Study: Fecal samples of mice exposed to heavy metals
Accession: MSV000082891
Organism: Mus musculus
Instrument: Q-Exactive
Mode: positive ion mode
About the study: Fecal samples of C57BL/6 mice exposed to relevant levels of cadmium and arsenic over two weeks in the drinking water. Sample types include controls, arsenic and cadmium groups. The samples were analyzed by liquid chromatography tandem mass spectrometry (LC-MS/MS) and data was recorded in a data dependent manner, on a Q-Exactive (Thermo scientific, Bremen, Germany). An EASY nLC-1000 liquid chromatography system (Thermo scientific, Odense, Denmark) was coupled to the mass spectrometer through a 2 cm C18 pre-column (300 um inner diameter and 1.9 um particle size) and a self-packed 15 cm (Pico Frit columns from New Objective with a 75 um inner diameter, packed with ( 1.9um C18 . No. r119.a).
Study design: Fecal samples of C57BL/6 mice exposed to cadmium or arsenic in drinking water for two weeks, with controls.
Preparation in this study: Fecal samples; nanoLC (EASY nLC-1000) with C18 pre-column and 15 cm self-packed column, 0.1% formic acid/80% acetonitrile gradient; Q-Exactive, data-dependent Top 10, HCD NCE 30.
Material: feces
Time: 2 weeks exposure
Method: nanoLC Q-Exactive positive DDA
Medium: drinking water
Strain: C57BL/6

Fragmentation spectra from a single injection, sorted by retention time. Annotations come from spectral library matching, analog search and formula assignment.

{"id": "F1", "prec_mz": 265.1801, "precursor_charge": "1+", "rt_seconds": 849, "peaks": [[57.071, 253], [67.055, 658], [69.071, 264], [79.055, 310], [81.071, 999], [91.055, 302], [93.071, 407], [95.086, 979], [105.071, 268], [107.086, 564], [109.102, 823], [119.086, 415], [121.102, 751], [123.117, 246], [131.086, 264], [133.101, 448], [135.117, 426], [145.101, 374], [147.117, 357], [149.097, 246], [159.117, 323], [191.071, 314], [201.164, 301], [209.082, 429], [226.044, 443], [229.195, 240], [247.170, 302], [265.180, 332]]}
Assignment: Ion formula C16H25O3+; adduct and structure open.
Fragment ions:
- 265.180 C16H25O3+ precursor
- 247.170 C16H23O2+
- 201.164 C15H21+
- 159.117 C12H15+
- 149.097 C10H13O+
- 147.117 C11H15+
- 145.101 C11H13+
- 135.117 C10H15+
- 133.101 C10H13+
- 131.086 C10H11+
- 123.117 C9H15+
- 121.102 C9H13+
- 119.086 C9H11+
- 109.102 C8H13+
- 107.086 C8H11+
- 105.071 C8H9+
- 95.086 C7H11+
- 93.071 C7H9+
- 91.055 C7H7+
- 81.071 C6H9+
- 79.055 C6H7+
- 69.071 C5H9+
- 67.055 C5H7+
- 57.071 C4H9+

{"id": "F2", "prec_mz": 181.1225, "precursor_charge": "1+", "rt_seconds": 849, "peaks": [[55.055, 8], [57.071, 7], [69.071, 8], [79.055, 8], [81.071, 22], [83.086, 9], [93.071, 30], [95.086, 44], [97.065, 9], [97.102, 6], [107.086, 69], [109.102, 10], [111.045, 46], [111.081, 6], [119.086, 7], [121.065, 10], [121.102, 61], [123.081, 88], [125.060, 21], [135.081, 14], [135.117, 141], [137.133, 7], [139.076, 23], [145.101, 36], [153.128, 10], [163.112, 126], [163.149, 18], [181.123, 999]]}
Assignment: [M+H]+ of Dihydroactinidiolide (C11H16O2); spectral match. CC1(C)CCCC2(C)OC(=O)C=C12. (Organoheterocyclic compounds / Benzofurans).
Fragment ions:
- 181.123 C11H17O2+ precursor
- 163.112 C11H15O+
- 153.128 C10H17O+
- 145.101 C11H13+
- 139.076 C8H11O2+
- 137.133 C10H17+
- 135.117 C10H15+
- 125.060 C7H9O2+
- 123.081 C8H11O+
- 121.102 C9H13+
- 121.065 C8H9O+
- 119.086 C9H11+
- 111.045 C6H7O2+
- 109.102 C8H13+
- 107.086 C8H11+
- 97.065 C6H9O+
- 95.086 C7H11+
- 93.071 C7H9+
- 83.086 C6H11+
- 81.071 C6H9+
- 79.055 C6H7+
- 69.071 C5H9+
- 57.071 C4H9+
- 55.055 C4H7+

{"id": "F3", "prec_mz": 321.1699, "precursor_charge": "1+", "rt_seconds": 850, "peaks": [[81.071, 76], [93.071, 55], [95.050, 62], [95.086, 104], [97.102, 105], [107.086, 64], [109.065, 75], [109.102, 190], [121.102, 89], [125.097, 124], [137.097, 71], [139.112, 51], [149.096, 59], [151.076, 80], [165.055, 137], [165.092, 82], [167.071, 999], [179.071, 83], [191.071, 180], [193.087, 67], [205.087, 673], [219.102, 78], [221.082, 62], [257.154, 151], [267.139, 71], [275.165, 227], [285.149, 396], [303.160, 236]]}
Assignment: Ion formula C18H25O5+; adduct and structure open.
Fragment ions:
- 303.160 C18H23O4+
- 285.149 C18H21O3+
- 275.165 C17H23O3+
- 267.139 C18H19O2+
- 257.154 C17H21O2+
- 221.082 C12H13O4+
- 219.102 C13H15O3+
- 205.087 C12H13O3+
- 193.087 C11H13O3+
- 191.071 C11H11O3+
- 179.071 C10H11O3+
- 167.071 C9H11O3+
- 165.092 C10H13O2+
- 165.055 C9H9O3+
- 151.076 C9H11O2+
- 149.096 C10H13O+
- 139.112 C9H15O+
- 137.097 C9H13O+
- 125.097 C8H13O+
- 121.102 C9H13+
- 109.102 C8H13+
- 109.065 C7H9O+
- 107.086 C8H11+
- 97.102 C7H13+
- 95.086 C7H11+
- 95.050 C6H7O+
- 93.071 C7H9+
- 81.071 C6H9+

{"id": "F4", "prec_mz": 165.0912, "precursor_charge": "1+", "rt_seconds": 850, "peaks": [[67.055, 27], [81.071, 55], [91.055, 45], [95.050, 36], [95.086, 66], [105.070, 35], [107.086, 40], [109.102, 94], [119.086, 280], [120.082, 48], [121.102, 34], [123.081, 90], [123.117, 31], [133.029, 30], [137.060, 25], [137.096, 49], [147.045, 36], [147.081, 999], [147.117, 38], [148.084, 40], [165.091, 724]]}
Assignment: Ion formula C10H13O2+; adduct and structure open.
Fragment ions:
- 165.091 C10H13O2+ precursor
- 147.081 C10H11O+
- 137.096 C9H13O+
- 123.081 C8H11O+
- 119.086 C9H11+
- 109.102 C8H13+
- 95.086 C7H11+
- 91.055 C7H7+
- 81.071 C6H9+

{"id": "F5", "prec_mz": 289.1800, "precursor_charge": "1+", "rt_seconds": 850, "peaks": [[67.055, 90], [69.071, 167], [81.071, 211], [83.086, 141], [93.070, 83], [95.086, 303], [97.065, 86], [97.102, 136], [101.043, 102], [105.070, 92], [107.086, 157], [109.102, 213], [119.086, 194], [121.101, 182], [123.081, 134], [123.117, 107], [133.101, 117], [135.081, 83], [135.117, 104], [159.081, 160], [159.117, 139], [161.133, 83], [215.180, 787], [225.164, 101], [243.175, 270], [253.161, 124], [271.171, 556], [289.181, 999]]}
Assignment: Ion formula C18H25O3+; adduct and structure open.
Fragment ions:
- 289.181 C18H25O3+ precursor
- 271.171 C18H23O2+
- 243.175 C17H23O+
- 225.164 C17H21+
- 215.180 C16H23+
- 161.133 C12H17+
- 159.117 C12H15+
- 159.081 C11H11O+
- 135.117 C10H15+
- 135.081 C9H11O+
- 133.101 C10H13+
- 123.117 C9H15+
- 123.081 C8H11O+
- 121.101 C9H13+
- 119.086 C9H11+
- 109.102 C8H13+
- 107.086 C8H11+
- 105.070 C8H9+
- 97.102 C7H13+
- 97.065 C6H9O+
- 95.086 C7H11+
- 93.070 C7H9+
- 83.086 C6H11+
- 81.071 C6H9+
- 69.071 C5H9+
- 67.055 C5H7+
Ranked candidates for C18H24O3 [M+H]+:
- CC1C(=O)OC(=O)C1C1C(C)C2CC1C1C3CCC(C3)C21 (7%)
- O=C1OC(=O)C2CCCCCC(C3=CCCCCCC3)=C12 (4%)
- other (89%)

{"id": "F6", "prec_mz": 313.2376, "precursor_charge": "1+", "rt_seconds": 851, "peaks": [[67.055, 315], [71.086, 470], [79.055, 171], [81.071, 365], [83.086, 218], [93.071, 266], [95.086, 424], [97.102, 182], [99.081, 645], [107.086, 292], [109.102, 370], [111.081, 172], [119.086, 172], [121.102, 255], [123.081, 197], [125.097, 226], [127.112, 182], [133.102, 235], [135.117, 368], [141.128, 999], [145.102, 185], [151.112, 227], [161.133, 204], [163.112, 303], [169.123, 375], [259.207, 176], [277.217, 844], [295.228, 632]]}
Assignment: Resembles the [M+H-H2O]+ spectrum of FA 18:2;O3 (m/z 311.2217); the precursor differs by +H2. That gives C18H33O4+. Most simply two more hydrogens (a reduced form), position undetermined. The link is tentative.
Fragment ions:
- 295.228 C18H31O3+
- 277.217 C18H29O2+
- 259.207 C18H27O+
- 163.112 C11H15O+
- 161.133 C12H17+
- 151.112 C10H15O+
- 145.102 C11H13+
- 135.117 C10H15+
- 133.102 C10H13+
- 127.112 C8H15O+
- 125.097 C8H13O+
- 123.081 C8H11O+
- 121.102 C9H13+
- 119.086 C9H11+
- 111.081 C7H11O+
- 109.102 C8H13+
- 107.086 C8H11+
- 99.081 C6H11O+
- 97.102 C7H13+
- 95.086 C7H11+
- 93.071 C7H9+
- 83.086 C6H11+
- 81.071 C6H9+
- 79.055 C6H7+
- 71.086 C5H11+
- 67.055 C5H7+

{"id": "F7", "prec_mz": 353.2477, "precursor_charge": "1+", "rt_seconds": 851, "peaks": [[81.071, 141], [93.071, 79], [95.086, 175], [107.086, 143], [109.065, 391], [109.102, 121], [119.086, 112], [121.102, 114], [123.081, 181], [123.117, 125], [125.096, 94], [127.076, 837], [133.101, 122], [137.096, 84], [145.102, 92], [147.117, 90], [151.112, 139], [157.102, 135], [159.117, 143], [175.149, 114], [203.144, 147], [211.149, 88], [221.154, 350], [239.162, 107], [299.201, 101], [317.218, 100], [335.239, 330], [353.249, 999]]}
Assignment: Ion formula C24H33O2+; adduct and structure open.
Fragment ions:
- 353.249 C24H33O2+ precursor
- 335.239 C24H31O+
- 299.201 C20H27O2+
- 221.154 C14H21O2+
- 211.149 C16H19+
- 203.144 C14H19O+
- 175.149 C13H19+
- 159.117 C12H15+
- 157.102 C12H13+
- 151.112 C10H15O+
- 147.117 C11H15+
- 145.102 C11H13+
- 137.096 C9H13O+
- 133.101 C10H13+
- 127.076 C7H11O2+
- 125.096 C8H13O+
- 123.117 C9H15+
- 123.081 C8H11O+
- 121.102 C9H13+
- 119.086 C9H11+
- 109.102 C8H13+
- 109.065 C7H9O+
- 107.086 C8H11+
- 95.086 C7H11+
- 93.071 C7H9+
- 81.071 C6H9+

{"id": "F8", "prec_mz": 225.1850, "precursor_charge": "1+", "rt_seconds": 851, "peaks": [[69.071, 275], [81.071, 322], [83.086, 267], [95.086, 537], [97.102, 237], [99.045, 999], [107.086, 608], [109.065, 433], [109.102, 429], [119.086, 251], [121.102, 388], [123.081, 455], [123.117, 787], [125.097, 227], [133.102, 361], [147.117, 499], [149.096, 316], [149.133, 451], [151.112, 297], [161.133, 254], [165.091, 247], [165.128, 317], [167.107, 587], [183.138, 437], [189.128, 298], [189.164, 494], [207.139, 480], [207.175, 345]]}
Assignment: Ion formula C14H25O2+; adduct and structure open.
Fragment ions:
- 207.175 C14H23O+
- 189.164 C14H21+
- 183.138 C11H19O2+
- 167.107 C10H15O2+
- 165.128 C11H17O+
- 161.133 C12H17+
- 151.112 C10H15O+
- 149.133 C11H17+
- 147.117 C11H15+
- 125.097 C8H13O+
- 123.117 C9H15+
- 123.081 C8H11O+
- 121.102 C9H13+
- 119.086 C9H11+
- 109.102 C8H13+
- 109.065 C7H9O+
- 107.086 C8H11+
- 99.045 C5H7O2+
- 97.102 C7H13+
- 95.086 C7H11+
- 83.086 C6H11+
- 81.071 C6H9+
- 69.071 C5H9+

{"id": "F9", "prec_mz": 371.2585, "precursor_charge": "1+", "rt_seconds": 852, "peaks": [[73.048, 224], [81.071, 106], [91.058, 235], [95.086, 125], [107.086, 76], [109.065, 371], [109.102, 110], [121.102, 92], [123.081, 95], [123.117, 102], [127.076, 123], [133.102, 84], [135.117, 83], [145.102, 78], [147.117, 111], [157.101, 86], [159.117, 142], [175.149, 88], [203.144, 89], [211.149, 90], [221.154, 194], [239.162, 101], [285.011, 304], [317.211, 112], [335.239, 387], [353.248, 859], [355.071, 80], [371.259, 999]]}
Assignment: Ion formula C24H35O3+; adduct and structure open. Likely class: Steroids and steroid derivatives.
Fragment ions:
- 371.259 C24H35O3+ precursor
- 353.248 C24H33O2+
- 335.239 C24H31O+
- 221.154 C14H21O2+
- 211.149 C16H19+
- 203.144 C14H19O+
- 175.149 C13H19+
- 159.117 C12H15+
- 157.101 C12H13+
- 147.117 C11H15+
- 145.102 C11H13+
- 135.117 C10H15+
- 133.102 C10H13+
- 127.076 C7H11O2+
- 123.117 C9H15+
- 123.081 C8H11O+
- 121.102 C9H13+
- 109.102 C8H13+
- 109.065 C7H9O+
- 107.086 C8H11+
- 95.086 C7H11+
- 81.071 C6H9+

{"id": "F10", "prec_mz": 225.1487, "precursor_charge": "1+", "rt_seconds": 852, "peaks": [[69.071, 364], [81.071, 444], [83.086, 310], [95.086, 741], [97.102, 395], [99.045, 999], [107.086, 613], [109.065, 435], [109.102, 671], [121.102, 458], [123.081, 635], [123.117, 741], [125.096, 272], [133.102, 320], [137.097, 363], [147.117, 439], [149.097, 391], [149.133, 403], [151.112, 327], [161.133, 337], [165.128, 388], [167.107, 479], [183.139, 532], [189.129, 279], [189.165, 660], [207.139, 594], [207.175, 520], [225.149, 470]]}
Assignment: C13H21O3+; most likely C13H20O3 as [M+H]+. No structure assigned.
Fragment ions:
- 225.149 C13H21O3+ precursor
- 207.139 C13H19O2+
- 189.129 C13H17O+
- 183.139 C11H19O2+
- 167.107 C10H15O2+
- 165.128 C11H17O+
- 161.133 C12H17+
- 151.112 C10H15O+
- 149.133 C11H17+
- 149.097 C10H13O+
- 147.117 C11H15+
- 137.097 C9H13O+
- 133.102 C10H13+
- 125.096 C8H13O+
- 123.117 C9H15+
- 123.081 C8H11O+
- 121.102 C9H13+
- 109.102 C8H13+
- 109.065 C7H9O+
- 107.086 C8H11+
- 99.045 C5H7O2+
- 97.102 C7H13+
- 95.086 C7H11+
- 83.086 C6H11+
- 81.071 C6H9+
- 69.071 C5H9+

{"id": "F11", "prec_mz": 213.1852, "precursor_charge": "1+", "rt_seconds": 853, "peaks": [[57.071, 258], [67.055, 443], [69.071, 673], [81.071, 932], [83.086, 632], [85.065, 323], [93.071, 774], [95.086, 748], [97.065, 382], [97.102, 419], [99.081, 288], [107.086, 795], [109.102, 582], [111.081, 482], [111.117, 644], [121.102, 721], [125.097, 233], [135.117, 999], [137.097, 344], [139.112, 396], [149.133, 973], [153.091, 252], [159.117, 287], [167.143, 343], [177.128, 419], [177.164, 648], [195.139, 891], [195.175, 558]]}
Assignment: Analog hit: 5-Dodecanolide | CCCCCCCC1CCCC(=O)O1 | [M+H]+ | delta +14.0157 | +CH2. That gives C13H24O2 ([M+H]+). Likely change: one more CH2 (methylated form or homolog). Treat the relationship as a lead only.
Fragment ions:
- 195.175 C13H23O+
- 177.164 C13H21+
- 167.143 C11H19O+
- 149.133 C11H17+
- 139.112 C9H15O+
- 135.117 C10H15+
- 125.097 C8H13O+
- 111.117 C8H15+
- 111.081 C7H11O+
- 109.102 C8H13+
- 107.086 C8H11+
- 99.081 C6H11O+
- 97.102 C7H13+
- 97.065 C6H9O+
- 95.086 C7H11+
- 93.071 C7H9+
- 85.065 C5H9O+
- 83.086 C6H11+
- 81.071 C6H9+
- 69.071 C5H9+
- 67.055 C5H7+
- 57.071 C4H9+

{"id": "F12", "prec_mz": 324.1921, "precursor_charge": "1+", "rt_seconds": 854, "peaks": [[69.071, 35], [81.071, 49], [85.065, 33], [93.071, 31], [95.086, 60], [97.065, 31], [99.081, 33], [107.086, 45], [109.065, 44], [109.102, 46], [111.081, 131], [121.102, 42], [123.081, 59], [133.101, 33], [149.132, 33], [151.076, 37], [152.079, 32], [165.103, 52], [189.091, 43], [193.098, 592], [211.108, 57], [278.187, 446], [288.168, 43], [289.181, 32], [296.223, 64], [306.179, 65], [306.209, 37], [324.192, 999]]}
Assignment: C16H26N3O4+; most likely C16H25N3O4 as [M+H]+. No structure assigned. Likely class: Carboxylic acids and derivatives.
Fragment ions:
- 324.192 C16H26N3O4+ precursor
- 278.187 C15H24N3O2+
- 211.108 C10H15N2O3+
- 193.098 C10H13N2O2+
- 189.091 C12H13O2+
- 165.103 C9H13N2O+
- 151.076 C9H11O2+
- 149.132 C11H17+
- 133.101 C10H13+
- 123.081 C8H11O+
- 121.102 C9H13+
- 111.081 C7H11O+
- 109.102 C8H13+
- 109.065 C7H9O+
- 107.086 C8H11+
- 99.081 C6H11O+
- 97.065 C6H9O+
- 95.086 C7H11+
- 93.071 C7H9+
- 85.065 C5H9O+
- 81.071 C6H9+
- 69.071 C5H9+

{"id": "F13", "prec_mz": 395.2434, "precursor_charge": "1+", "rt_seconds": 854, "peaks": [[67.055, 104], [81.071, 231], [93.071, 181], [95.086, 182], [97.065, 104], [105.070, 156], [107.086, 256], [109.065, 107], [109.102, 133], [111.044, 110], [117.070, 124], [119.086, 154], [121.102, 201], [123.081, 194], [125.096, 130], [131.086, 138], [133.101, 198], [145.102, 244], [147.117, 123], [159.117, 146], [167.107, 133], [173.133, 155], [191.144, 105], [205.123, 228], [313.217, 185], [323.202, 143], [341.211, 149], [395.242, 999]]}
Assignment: No annotation.

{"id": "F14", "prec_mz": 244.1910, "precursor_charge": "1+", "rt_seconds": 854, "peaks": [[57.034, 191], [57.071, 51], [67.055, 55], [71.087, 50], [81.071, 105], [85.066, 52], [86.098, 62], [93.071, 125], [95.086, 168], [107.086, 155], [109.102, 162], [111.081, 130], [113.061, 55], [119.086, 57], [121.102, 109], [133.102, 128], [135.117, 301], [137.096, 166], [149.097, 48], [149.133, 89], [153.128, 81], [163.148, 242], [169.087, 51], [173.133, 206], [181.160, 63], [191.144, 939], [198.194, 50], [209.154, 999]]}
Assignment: Ion formula C13H26NO3+; adduct and structure open.
Fragment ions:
- 209.154 C13H21O2+
- 191.144 C13H19O+
- 181.160 C12H21O+
- 173.133 C13H17+
- 163.148 C12H19+
- 153.128 C10H17O+
- 149.133 C11H17+
- 149.097 C10H13O+
- 135.117 C10H15+
- 133.102 C10H13+
- 121.102 C9H13+
- 119.086 C9H11+
- 113.061 C6H9O2+
- 111.081 C7H11O+
- 109.102 C8H13+
- 107.086 C8H11+
- 95.086 C7H11+
- 93.071 C7H9+
- 85.066 C5H9O+
- 81.071 C6H9+
- 71.087 C5H11+
- 67.055 C5H7+
- 57.071 C4H9+
- 57.034 C3H5O+

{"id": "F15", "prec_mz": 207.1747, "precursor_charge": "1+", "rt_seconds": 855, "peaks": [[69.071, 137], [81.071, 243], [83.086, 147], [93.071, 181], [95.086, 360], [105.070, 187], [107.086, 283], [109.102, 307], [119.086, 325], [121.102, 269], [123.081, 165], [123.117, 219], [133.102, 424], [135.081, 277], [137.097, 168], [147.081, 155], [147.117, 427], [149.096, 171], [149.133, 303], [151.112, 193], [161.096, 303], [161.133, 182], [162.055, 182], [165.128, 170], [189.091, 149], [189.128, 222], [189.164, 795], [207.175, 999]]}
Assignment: Ion formula C14H23O+; adduct and structure open.
Fragment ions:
- 207.175 C14H23O+ precursor
- 189.164 C14H21+
- 165.128 C11H17O+
- 161.133 C12H17+
- 151.112 C10H15O+
- 149.133 C11H17+
- 149.096 C10H13O+
- 147.117 C11H15+
- 137.097 C9H13O+
- 135.081 C9H11O+
- 133.102 C10H13+
- 123.117 C9H15+
- 123.081 C8H11O+
- 121.102 C9H13+
- 119.086 C9H11+
- 109.102 C8H13+
- 107.086 C8H11+
- 105.070 C8H9+
- 95.086 C7H11+
- 93.071 C7H9+
- 83.086 C6H11+
- 81.071 C6H9+
- 69.071 C5H9+

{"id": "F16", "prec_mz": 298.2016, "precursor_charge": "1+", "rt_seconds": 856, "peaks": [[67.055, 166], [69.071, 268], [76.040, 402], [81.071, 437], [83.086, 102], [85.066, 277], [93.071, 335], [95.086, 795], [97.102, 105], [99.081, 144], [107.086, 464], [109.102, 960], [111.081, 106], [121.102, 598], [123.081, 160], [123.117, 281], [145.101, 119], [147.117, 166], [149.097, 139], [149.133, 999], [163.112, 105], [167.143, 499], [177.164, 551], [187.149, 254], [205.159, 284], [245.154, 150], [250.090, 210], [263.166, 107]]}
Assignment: Ion formula C16H28NO4+; adduct and structure open. Likely class: Carboxylic acids and derivatives.
Fragment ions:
- 263.166 C16H23O3+
- 245.154 C16H21O2+
- 205.159 C14H21O+
- 187.149 C14H19+
- 177.164 C13H21+
- 167.143 C11H19O+
- 163.112 C11H15O+
- 149.133 C11H17+
- 149.097 C10H13O+
- 147.117 C11H15+
- 145.101 C11H13+
- 123.117 C9H15+
- 123.081 C8H11O+
- 121.102 C9H13+
- 111.081 C7H11O+
- 109.102 C8H13+
- 107.086 C8H11+
- 99.081 C6H11O+
- 97.102 C7H13+
- 95.086 C7H11+
- 93.071 C7H9+
- 85.066 C5H9O+
- 83.086 C6H11+
- 81.071 C6H9+
- 76.040 C2H6NO2+
- 69.071 C5H9+
- 67.055 C5H7+

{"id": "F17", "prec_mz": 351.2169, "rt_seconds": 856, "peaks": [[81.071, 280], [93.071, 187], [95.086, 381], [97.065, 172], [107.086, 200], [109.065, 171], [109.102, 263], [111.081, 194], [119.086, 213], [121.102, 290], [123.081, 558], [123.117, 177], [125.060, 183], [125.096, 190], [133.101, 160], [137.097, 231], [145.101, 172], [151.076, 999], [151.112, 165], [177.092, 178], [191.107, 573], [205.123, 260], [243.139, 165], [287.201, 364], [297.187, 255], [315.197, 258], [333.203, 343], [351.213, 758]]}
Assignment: Unknown.

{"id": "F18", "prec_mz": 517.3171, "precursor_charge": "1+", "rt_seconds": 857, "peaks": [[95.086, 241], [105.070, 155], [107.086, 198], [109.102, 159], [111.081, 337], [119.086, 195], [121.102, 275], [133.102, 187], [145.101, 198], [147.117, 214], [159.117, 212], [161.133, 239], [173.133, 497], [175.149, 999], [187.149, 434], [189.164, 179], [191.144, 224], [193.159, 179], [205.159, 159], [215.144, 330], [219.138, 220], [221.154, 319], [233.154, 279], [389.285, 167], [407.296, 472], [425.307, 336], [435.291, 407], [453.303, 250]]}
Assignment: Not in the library, but it fragments like ilexgeninA (CC1CCC2(C(=O)O)CCC3(C)C(=CCC4C5(C)CCC(O)C(C)(C(=O)O)C5CCC43C)C2C1(C)O) offset by +13.9793 = +O -H2. So [M+H]+ of C30H44O7. The scaffold is a hypothesis.
Fragment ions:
- 453.303 C29H41O4+
- 435.291 C29H39O3+
- 407.296 C28H39O2+
- 233.154 C15H21O2+
- 221.154 C14H21O2+
- 219.138 C14H19O2+
- 215.144 C15H19O+
- 193.159 C13H21O+
- 191.144 C13H19O+
- 189.164 C14H21+
- 187.149 C14H19+
- 175.149 C13H19+
- 173.133 C13H17+
- 161.133 C12H17+
- 159.117 C12H15+
- 147.117 C11H15+
- 145.101 C11H13+
- 133.102 C10H13+
- 121.102 C9H13+
- 119.086 C9H11+
- 109.102 C8H13+
- 107.086 C8H11+
- 105.070 C8H9+
- 95.086 C7H11+

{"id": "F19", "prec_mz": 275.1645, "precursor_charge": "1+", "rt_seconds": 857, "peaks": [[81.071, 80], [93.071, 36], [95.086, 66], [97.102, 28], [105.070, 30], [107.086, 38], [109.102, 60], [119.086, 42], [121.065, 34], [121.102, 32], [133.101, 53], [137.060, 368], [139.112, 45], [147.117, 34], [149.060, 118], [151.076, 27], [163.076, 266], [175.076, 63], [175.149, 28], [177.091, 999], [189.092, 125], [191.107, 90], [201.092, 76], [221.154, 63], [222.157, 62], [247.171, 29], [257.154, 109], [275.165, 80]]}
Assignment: Ion formula C17H23O3+; adduct and structure open.
Fragment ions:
- 275.165 C17H23O3+ precursor
- 257.154 C17H21O2+
- 221.154 C14H21O2+
- 201.092 C13H13O2+
- 191.107 C12H15O2+
- 189.092 C12H13O2+
- 177.091 C11H13O2+
- 175.076 C11H11O2+
- 163.076 C10H11O2+
- 149.060 C9H9O2+
- 139.112 C9H15O+
- 137.060 C8H9O2+
- 133.101 C10H13+
- 119.086 C9H11+
- 109.102 C8H13+
- 95.086 C7H11+
- 81.071 C6H9+

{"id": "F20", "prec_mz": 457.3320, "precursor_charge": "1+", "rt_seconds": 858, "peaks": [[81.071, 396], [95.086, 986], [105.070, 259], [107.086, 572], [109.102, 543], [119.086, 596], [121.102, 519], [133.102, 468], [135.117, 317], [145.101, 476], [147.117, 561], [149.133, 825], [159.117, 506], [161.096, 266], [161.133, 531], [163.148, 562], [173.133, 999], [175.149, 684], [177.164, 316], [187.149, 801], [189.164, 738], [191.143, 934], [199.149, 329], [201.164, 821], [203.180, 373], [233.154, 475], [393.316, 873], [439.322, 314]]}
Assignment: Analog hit: Platanic acid | CC(=O)C1CCC2(C(=O)O)CCC3(C)C(CCC4C5(C)CCC(O)C(C)(C)C5CCC43C)C12 | [M+H]+ | delta -2.0157 | -H2. So [M+H]+ of C29H44O4. Probably two fewer hydrogens (one more ring or double bond); the site is not known. Treat the relationship as a lead only.
Fragment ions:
- 439.322 C29H43O3+
- 393.316 C28H41O+
- 233.154 C15H21O2+
- 203.180 C15H23+
- 201.164 C15H21+
- 199.149 C15H19+
- 191.143 C13H19O+
- 189.164 C14H21+
- 187.149 C14H19+
- 177.164 C13H21+
- 175.149 C13H19+
- 173.133 C13H17+
- 163.148 C12H19+
- 161.133 C12H17+
- 159.117 C12H15+
- 149.133 C11H17+
- 147.117 C11H15+
- 145.101 C11H13+
- 135.117 C10H15+
- 133.102 C10H13+
- 121.102 C9H13+
- 119.086 C9H11+
- 109.102 C8H13+
- 107.086 C8H11+
- 105.070 C8H9+
- 95.086 C7H11+
- 81.071 C6H9+

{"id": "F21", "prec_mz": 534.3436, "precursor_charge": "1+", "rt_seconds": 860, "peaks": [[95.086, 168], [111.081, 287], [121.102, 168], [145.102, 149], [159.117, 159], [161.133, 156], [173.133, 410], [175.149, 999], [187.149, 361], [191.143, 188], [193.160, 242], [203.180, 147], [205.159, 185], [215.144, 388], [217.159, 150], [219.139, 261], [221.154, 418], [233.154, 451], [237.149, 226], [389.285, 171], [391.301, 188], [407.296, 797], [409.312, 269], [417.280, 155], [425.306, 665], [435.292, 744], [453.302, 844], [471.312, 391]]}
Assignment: C30H48NO7+; most likely C30H44O7 as [M+NH4]+. No structure assigned.
Fragment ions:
- 471.312 C29H43O5+
- 453.302 C29H41O4+
- 435.292 C29H39O3+
- 425.306 C28H41O3+
- 417.280 C29H37O2+
- 409.312 C28H41O2+
- 407.296 C28H39O2+
- 391.301 C28H39O+
- 389.285 C28H37O+
- 237.149 C14H21O3+
- 233.154 C15H21O2+
- 221.154 C14H21O2+
- 219.139 C14H19O2+
- 217.159 C15H21O+
- 215.144 C15H19O+
- 205.159 C14H21O+
- 203.180 C15H23+
- 193.160 C13H21O+
- 191.143 C13H19O+
- 187.149 C14H19+
- 175.149 C13H19+
- 173.133 C13H17+
- 161.133 C12H17+
- 159.117 C12H15+
- 145.102 C11H13+
- 121.102 C9H13+
- 111.081 C7H11O+
- 95.086 C7H11+

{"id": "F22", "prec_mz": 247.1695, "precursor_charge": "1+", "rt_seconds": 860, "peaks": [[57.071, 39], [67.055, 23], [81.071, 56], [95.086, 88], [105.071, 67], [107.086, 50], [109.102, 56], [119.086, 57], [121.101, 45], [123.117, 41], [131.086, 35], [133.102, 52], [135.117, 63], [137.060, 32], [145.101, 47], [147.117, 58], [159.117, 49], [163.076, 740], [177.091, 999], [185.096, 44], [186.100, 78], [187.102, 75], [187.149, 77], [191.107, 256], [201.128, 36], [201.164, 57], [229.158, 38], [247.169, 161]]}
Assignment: Ion formula C16H23O2+; adduct and structure open.
Fragment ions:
- 247.169 C16H23O2+ precursor
- 201.164 C15H21+
- 191.107 C12H15O2+
- 187.149 C14H19+
- 185.096 C13H13O+
- 177.091 C11H13O2+
- 163.076 C10H11O2+
- 159.117 C12H15+
- 147.117 C11H15+
- 145.101 C11H13+
- 135.117 C10H15+
- 133.102 C10H13+
- 123.117 C9H15+
- 121.101 C9H13+
- 119.086 C9H11+
- 109.102 C8H13+
- 107.086 C8H11+
- 105.071 C8H9+
- 95.086 C7H11+
- 81.071 C6H9+
